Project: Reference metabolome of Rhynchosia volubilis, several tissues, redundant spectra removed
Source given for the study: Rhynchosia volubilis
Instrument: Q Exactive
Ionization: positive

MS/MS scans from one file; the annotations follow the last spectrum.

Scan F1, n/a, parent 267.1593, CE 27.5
strong (>30%): 81.0706 [C6H9+] 267.1593 [C15H23O4+ (precursor)] 147.1170 [C11H15+] 67.0551 [C5H7+] 105.0704 [C8H9+]
medium (5-30%): 119.0859 [C9H11+] 91.0549 [C7H7+] 95.0862 [C7H11+] 123.1171 [C9H15+] 165.1277 [C11H17O+] 79.0550 [C6H7+] 121.1016 [C9H13+] 69.0707 [C5H9+] 55.0551 [C4H7+] 93.0705 [C7H9+] 107.0860 [C8H11+] 83.0499 [C5H7O+] 83.0862 [C6H11+] 81.0343 [C5H5O+] 97.0654 [C6H9O+] 57.0344 [C3H5O+] 109.0654 [C7H9O+]
Scan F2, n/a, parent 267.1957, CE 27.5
strong (>30%): 155.0704 [C8H11O3+] 267.1957 [C16H27O3+ (precursor)] 55.0187 [C3H3O+] 81.0342 [C5H5O+] 83.0862 [C6H11+]
medium (5-30%): 95.0498 [C6H7O+] 55.0551 [C4H7+] 91.0549 [C7H7+] 81.0706 [C6H9+] 67.0551 [C5H7+] 109.0653 [C7H9O+] 69.0708 [C5H9+] 93.0705 [C7H9+] 137.0598 [C8H9O2+] 79.0550 [C6H7+] 167.1434 [C11H19O+] 119.0859 [C9H11+] 95.0861 [C7H11+] 105.0705 [C8H9+] 107.0860 [C8H11+] 97.1018 [C7H13+] 83.0500 [C5H7O+]
Scan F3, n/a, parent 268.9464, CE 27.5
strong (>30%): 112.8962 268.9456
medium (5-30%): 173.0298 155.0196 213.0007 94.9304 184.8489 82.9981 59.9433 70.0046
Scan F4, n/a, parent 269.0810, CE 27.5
strong (>30%): 269.0809 [C16H13O4+ (precursor)] 199.0755 [C13H11O2+ (loss of C3H2O2)] 227.0703 [C14H11O3+ (loss of C2H2O)] 251.0704 [C16H11O3+ (loss of H2O)]
medium (5-30%): 185.0599 [C12H9O2+ (loss of C4H4O2)] 137.0235 [C7H5O3+] 171.0806 [C12H11O+ (loss of C4H2O3)] 223.0754 [C15H11O2+ (loss of CH2O2)] 181.0648 [C13H9O+ (loss of C3H4O3)] 241.0860 [C15H13O3+ (loss of CO)] 195.0806 [C14H11O+ (loss of C2H2O3)] 149.0235 [C8H5O3+] 167.0341 213.0911 [C14H13O2+ (loss of C2O2)] 68.9979 [C3HO2+] 157.0650 [C11H9O+] 131.0493 [C9H7O+] 225.0911 91.0548 [C7H7+] 152.0621 198.0677 167.0857 [C13H11+]
Scan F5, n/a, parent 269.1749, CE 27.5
strong (>30%): 81.0706 [C6H9+] 67.0551 [C5H7+] 93.0705 [C7H9+] 79.0550 [C6H7+] 149.1327 [C11H17+] 95.0862 [C7H11+] 57.0344 [C3H5O+] 107.0860 [C8H11+] 269.1748 [C15H25O4+ (precursor)] 69.0707 [C5H9+] 121.1016 [C9H13+]
medium (5-30%): 55.0552 [C4H7+] 91.0549 [C7H7+] 159.1171 [C12H15+] 83.0863 [C6H11+] 57.0708 [C4H9+] 167.0342 97.0653 [C6H9O+] 131.0859 [C10H11+] 135.1171 [C10H15+] 195.1381 [C12H19O2+ (loss of C3H6O2)] 71.0863 [C5H11+]
Scan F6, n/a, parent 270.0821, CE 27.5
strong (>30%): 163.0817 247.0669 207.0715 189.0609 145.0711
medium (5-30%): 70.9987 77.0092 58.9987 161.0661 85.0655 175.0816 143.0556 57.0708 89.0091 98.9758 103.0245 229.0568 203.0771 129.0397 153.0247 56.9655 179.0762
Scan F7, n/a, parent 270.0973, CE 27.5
strong (>30%): 103.0548 [C8H7+] 121.0652 [C8H9O+] 131.0495 [C9H7O+] 87.0082 [C3H3O3+] 149.0599 [C9H9O2+] 107.0494 [C7H7O+] 207.0652 [C11H11O4+ (loss of CH5NO2)] 79.0550 [C6H7+] 153.0186 [C7H5O4+]
medium (5-30%): 242.0574 124.0160 [C6H4O3+•] 116.0711 70.0659 91.0549 [C7H7+] 119.0498 [C8H7O+] 68.9980 [C3HO2+] 235.0602 [C12H11O5+ (loss of H2O + NH3)] 198.0556 [C12H8NO2+ (loss of H8O4)] 85.0290 [C4H5O2+] 170.0599 [C11H8NO+] 213.0550 147.0455
Scan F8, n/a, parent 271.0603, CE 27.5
strong (>30%): 271.0603 [C15H11O5+ (precursor)] 201.0548 [C12H9O3+ (loss of C3H2O2)]
medium (5-30%): 137.0235 [C7H5O3+] 215.0704 [C13H11O3+ (loss of C2O2)] 173.0600 [C11H9O2+ (loss of C4H2O3)]
weak (<5%): 145.0649 229.0495 [C13H9O4+ (loss of C2H2O)] 211.0761 253.0500 [C15H9O4+ (loss of H2O)] 197.0599 [C13H9O2+ (loss of C2H2O3)] 117.0703 161.0233 [C9H5O3+] 243.0653 [C14H11O4+ (loss of CO)] 225.0549 [C14H9O3+ (loss of CH2O2)] 68.9980 [C3HO2+] 107.0497 [C7H7O+] 200.0464 187.0763 [C12H11O2+ (loss of C3O3)] 81.0706 131.0856 165.0703 239.0704
Scan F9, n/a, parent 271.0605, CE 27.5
strong (>30%): 271.0605 [C15H11O5+ (precursor)] 243.0656 [C14H11O4+ (loss of CO)] 173.0600 [C11H9O2+ (loss of C4H2O3)]
medium (5-30%): 68.9980 [C3HO2+] 197.0600 [C13H9O2+ (loss of C2H2O3)] 215.0703 [C13H11O3+ (loss of C2O2)] 201.0550 [C12H9O3+ (loss of C3H2O2)] 225.0550 [C14H9O3+ (loss of CH2O2)] 169.0650 [C12H9O+] 145.0650 141.0701 [C11H9+] 187.0756 [C12H11O2+ (loss of C3O3)] 253.0497 [C15H9O4+ (loss of H2O)] 147.0442 [C9H7O2+]
weak (<5%): 151.0391 [C8H7O3+] 105.0703 91.0549 [C7H7+] 161.0601 81.0706 229.0496 [C13H9O4+ (loss of C2H2O)] 175.0756 115.0550 [C9H7+]
Scan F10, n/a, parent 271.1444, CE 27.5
strong (>30%): 271.1444 [C16H19N2O2+ (precursor)] 256.1207 [C15H16N2O2+•] 255.1129 [C15H15N2O2+ (loss of CH4)]
medium (5-30%): 228.1260 [C14H16N2O+•] 227.1180 [C14H15N2O+ (loss of C2H4O)] 226.1233 [C15H16NO+ (loss of CH3NO)] 243.1494 [C15H19N2O+ (loss of CO)] 213.1027 [C13H13N2O+ (loss of C3H6O)] 211.0991 [C14H13NO+•] 183.1048 [C13H13N+•] 198.1281 [C14H16N+ (loss of C2H3NO2)] 199.0871 [C12H11N2O+ (loss of C4H8O)] 108.0814 [C7H10N+] 168.0810 [C12H10N+]
weak (<5%): 197.0826 215.1542 [C14H19N2+ (loss of C2O2)] 182.0968 [C13H12N+ (loss of C3H7NO2)] 169.0887 253.1330 [C16H17N2O+ (loss of H2O)] 67.0550 [C5H7+] 96.0812 [C6H10N+] 196.0755 [C13H10NO+ (loss of C3H9NO)]
Scan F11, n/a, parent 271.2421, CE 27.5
strong (>30%): 271.2423 [C20H31+ (precursor)]
medium (5-30%): 81.0706 [C6H9+] 95.0862 [C7H11+] 147.1170 [C11H15+] 119.0859 [C9H11+] 109.1016 [C8H13+] 107.0860 [C8H11+] 105.0703 [C8H9+] 215.1796 [C16H23+ (loss of C4H8)] 69.0708 [C5H9+] 133.1013 [C10H13+] 161.1325 [C12H17+] 145.1012 [C11H13+] 121.1015 [C9H13+] 93.0705 [C7H9+] 159.1170 [C12H15+] 123.1172 [C9H15+] 201.1639 [C15H21+ (loss of C5H10)] 189.1639 [C14H21+ (loss of C6H10)] 135.1171 [C10H15+] 67.0551 [C5H7+] 149.1329 [C11H17+]
Scan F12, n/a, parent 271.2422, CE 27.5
strong (>30%): 271.2424 [C20H31+ (precursor)] 81.0706 [C6H9+]
medium (5-30%): 95.0861 [C7H11+] 109.1017 [C8H13+] 119.0859 [C9H11+] 107.0861 [C8H11+] 121.1015 [C9H13+] 69.0707 [C5H9+] 105.0705 [C8H9+] 215.1796 [C16H23+ (loss of C4H8)] 67.0551 [C5H7+] 161.1327 [C12H17+] 133.1013 [C10H13+] 147.1171 [C11H15+] 159.1171 [C12H15+] 93.0704 [C7H9+] 175.1483 [C13H19+ (loss of C7H12)] 145.1017 [C11H13+] 201.1636 [C15H21+ (loss of C5H10)] 123.1171 [C9H15+] 137.0236 149.1326 [C11H17+]
Scan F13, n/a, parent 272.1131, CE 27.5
strong (>30%): 110.0605 [C6H8NO+] 92.0501 [C6H6N+]
medium (5-30%): 272.1134 [C12H18NO6+ (precursor)] 85.0291 [C4H5O2+] 94.0658 [C6H8N+] 65.0395 [C5H5+] 93.0579
weak (<5%): 69.0343 97.0288 153.0582 152.0707 254.1029 61.0292 127.0394
Scan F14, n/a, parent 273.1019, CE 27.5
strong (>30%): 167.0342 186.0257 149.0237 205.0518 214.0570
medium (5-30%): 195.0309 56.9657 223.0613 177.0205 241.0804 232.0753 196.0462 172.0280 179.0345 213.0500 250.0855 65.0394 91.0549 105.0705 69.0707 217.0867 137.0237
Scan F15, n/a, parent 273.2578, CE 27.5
strong (>30%): 273.2579 [C20H33+ (precursor)] 95.0861 [C7H11+] 81.0706 [C6H9+] 107.0860 [C8H11+] 109.1016 [C8H13+] 121.1016 [C9H13+] 149.1327 [C11H17+] 69.0707 [C5H9+] 123.1171 [C9H15+] 93.0705 [C7H9+] 161.1327 [C12H17+] 135.1171 [C10H15+] 163.1483 [C12H19+] 105.0704 [C8H9+]
medium (5-30%): 67.0551 [C5H7+] 119.0858 [C9H11+] 189.1638 [C14H21+ (loss of C6H12)] 217.1955 [C16H25+ (loss of C4H8)] 55.0552 [C4H7+] 147.1169 [C11H15+] 133.1014 [C10H13+] 203.1800 [C15H23+ (loss of C5H10)]
Scan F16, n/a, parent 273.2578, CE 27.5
strong (>30%): 273.2578 [C20H33+ (precursor)] 81.0706 [C6H9+] 95.0861 [C7H11+] 109.1016 [C8H13+] 107.0860 [C8H11+] 149.1326 [C11H17+] 121.1014 [C9H13+] 93.0705 [C7H9+] 69.0707 [C5H9+] 123.1171 [C9H15+] 135.1170 [C10H15+] 161.1326 [C12H17+] 217.1952 [C16H25+ (loss of C4H8)]
medium (5-30%): 105.0704 [C8H9+] 119.0858 [C9H11+] 67.0551 [C5H7+] 163.1483 [C12H19+] 189.1639 [C14H21+ (loss of C6H12)] 203.1798 [C15H23+ (loss of C5H10)] 147.1169 [C11H15+] 177.1641 [C13H21+ (loss of C7H12)] 55.0551 [C4H7+]
Scan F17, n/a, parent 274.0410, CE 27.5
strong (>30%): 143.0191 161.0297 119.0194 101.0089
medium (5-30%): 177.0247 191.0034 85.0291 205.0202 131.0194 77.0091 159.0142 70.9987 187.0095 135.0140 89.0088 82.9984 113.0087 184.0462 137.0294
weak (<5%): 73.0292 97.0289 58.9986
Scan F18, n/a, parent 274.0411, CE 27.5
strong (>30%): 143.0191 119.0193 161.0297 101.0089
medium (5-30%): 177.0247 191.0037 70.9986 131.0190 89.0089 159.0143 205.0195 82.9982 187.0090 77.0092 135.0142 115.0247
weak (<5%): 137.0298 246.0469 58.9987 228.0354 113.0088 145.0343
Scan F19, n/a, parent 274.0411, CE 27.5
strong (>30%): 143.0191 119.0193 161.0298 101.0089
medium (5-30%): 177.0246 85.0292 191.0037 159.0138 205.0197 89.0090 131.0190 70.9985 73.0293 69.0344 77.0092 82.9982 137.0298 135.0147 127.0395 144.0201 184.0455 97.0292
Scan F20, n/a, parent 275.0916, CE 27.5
strong (>30%): 107.0496 [C7H7O+ hydroxybenzyl]
medium (5-30%): 169.0498 [C8H9O4+ (*CC(=O)c1c(O)cc(O)cc1O)]
Scan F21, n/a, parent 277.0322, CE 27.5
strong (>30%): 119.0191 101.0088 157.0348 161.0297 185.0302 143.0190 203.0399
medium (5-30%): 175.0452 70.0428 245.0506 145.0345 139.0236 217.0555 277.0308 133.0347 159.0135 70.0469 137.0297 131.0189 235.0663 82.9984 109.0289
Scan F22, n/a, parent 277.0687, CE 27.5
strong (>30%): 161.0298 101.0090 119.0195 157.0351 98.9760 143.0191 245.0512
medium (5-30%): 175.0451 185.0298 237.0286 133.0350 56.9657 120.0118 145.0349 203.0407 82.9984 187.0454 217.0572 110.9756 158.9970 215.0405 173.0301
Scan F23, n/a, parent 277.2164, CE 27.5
strong (>30%): 93.0705 [C7H9+] 79.0549 [C6H7+] 277.2163 [C18H29O2+ (precursor)] 135.1170 [C10H15+] 107.0860 [C8H11+] 81.0706 [C6H9+] 121.1015 [C9H13+] 67.0551 [C5H7+] 91.0548 [C7H7+]
medium (5-30%): 95.0861 [C7H11+] 149.1326 [C11H17+] 55.0552 [C4H7+] 69.0707 [C5H9+] 109.1016 [C8H13+] 105.0703 [C8H9+] 133.1014 [C10H13+] 119.0859 [C9H11+] 83.0863 [C6H11+] 53.0395 [C4H5+] 147.1169 [C11H15+] 95.0496 [C6H7O+] 163.1483 [C12H19+]
Scan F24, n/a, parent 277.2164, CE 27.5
strong (>30%): 93.0705 [C7H9+] 79.0550 [C6H7+] 277.2163 [C18H29O2+ (precursor)] 135.1170 [C10H15+] 107.0861 [C8H11+] 121.1015 [C9H13+] 81.0706 [C6H9+] 67.0551 [C5H7+]
medium (5-30%): 91.0549 [C7H7+] 95.0861 [C7H11+] 149.1327 [C11H17+] 69.0707 [C5H9+] 105.0705 [C8H9+] 55.0551 [C4H7+] 109.1016 [C8H13+] 119.0857 [C9H11+] 133.1012 [C10H13+] 83.0864 [C6H11+] 147.1167 [C11H15+] 95.0496 [C6H7O+] 53.0395 [C4H5+]
weak (<5%): 163.1482 [C12H19+]
Scan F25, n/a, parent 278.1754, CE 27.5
strong (>30%): 278.1753 [C16H24NO3+ (precursor)] 206.1178 [C12H16NO2+ (loss of C4H8O)]
medium (5-30%): 260.1648 [C16H22NO2+ (loss of H2O)] 218.1178 [C13H16NO2+ (loss of C3H8O)] 190.1229 [C12H16NO+ (loss of C4H8O2)] 87.0447 [C4H7O2+] 162.0916 [C10H12NO+] 94.0658 [C6H8N+] 236.1284 [C13H18NO3+ (loss of C3H6)] 188.1070 [C12H14NO+ (loss of C4H10O2)] 208.1335 [C12H18NO2+ (loss of C4H6O)] 150.0916 [C9H12NO+] 180.1021 [C10H14NO2+ (loss of C6H10O)] 136.1123 [C9H14N+] 122.0969 [C8H12N+] 222.1490 [C13H20NO2+ (loss of C3H4O)] 57.0344 [C3H5O+] 120.0813 [C8H10N+] 134.0967 [C9H12N+] 55.0552 [C4H7+] 160.1125 [C11H14N+] 148.0759 [C9H10NO+]

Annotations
F1 (267.1593): The ion is C15H23O4+.
F2 (267.1957): The ion is C16H27O3+.
F3 (268.9464): Unassigned.
F4 (269.0810): Level 3: related to the [M+H]+ ion of Hispidol, O=C1C(=Cc2ccc(O)cc2)Oc2cc(O)ccc21, with +CH2 (+14.0157 Da). (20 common, 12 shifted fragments) Ion C16H13O4+, neutral C16H12O4. The link is tentative.
F5 (269.1749): The ion is C15H25O4+.
F6 (270.0821): No confident match or formula.
F7 (270.0973): C12H16NO6+; most likely C12H12O6 as [M+NH4]+. No structure assigned.
Chance of each structure for C12H12O6 [M+NH4]+: O=C(O)CC(=O)OC(Cc1ccccc1)C(=O)O (in silico): 0.13; not listed: 0.87
F8 (271.0603): The ion is C15H11O5+.
F9 (271.0605): The ion is C15H11O5+.
F10 (271.1444): C16H19N2O2+; most likely C16H18N2O2 as [M+H]+. No structure assigned.
F11 (271.2421): The ion is C20H31+.
F12 (271.2422): The ion is C20H31+.
F13 (272.1131): C12H18NO6+; most likely C12H17NO6 as [M+H]+. No structure assigned.
F14 (273.1019): Unassigned.
F15 (273.2578): The ion is C20H33+.
F16 (273.2578): The ion is C20H33+.
F17 (274.0410): Not annotated.
F18 (274.0411): No annotation.
F19 (274.0411): No annotation.
F20 (275.0916): phloretin, O=C(CCc1ccc(O)cc1)c1c(O)cc(O)cc1O; C15H14O5, [M+H]+. No standard was run. Class: Linear 1,3-diarylpropanoids.
Chance of each structure for C15H14O5 [M+H]+: phloretin, O=C(CCc1ccc(O)cc1)c1c(O)cc(O)cc1O: 0.93; not listed: 0.07
F21 (277.0322): No confident match or formula.
F22 (277.0687): Unknown.
F23 (277.2164): The ion is C18H29O2+. Class: Fatty Acyls.
F24 (277.2164): The ion is C18H29O2+. Class: Fatty Acyls.
F25 (278.1754): The ion is C16H24NO3+.
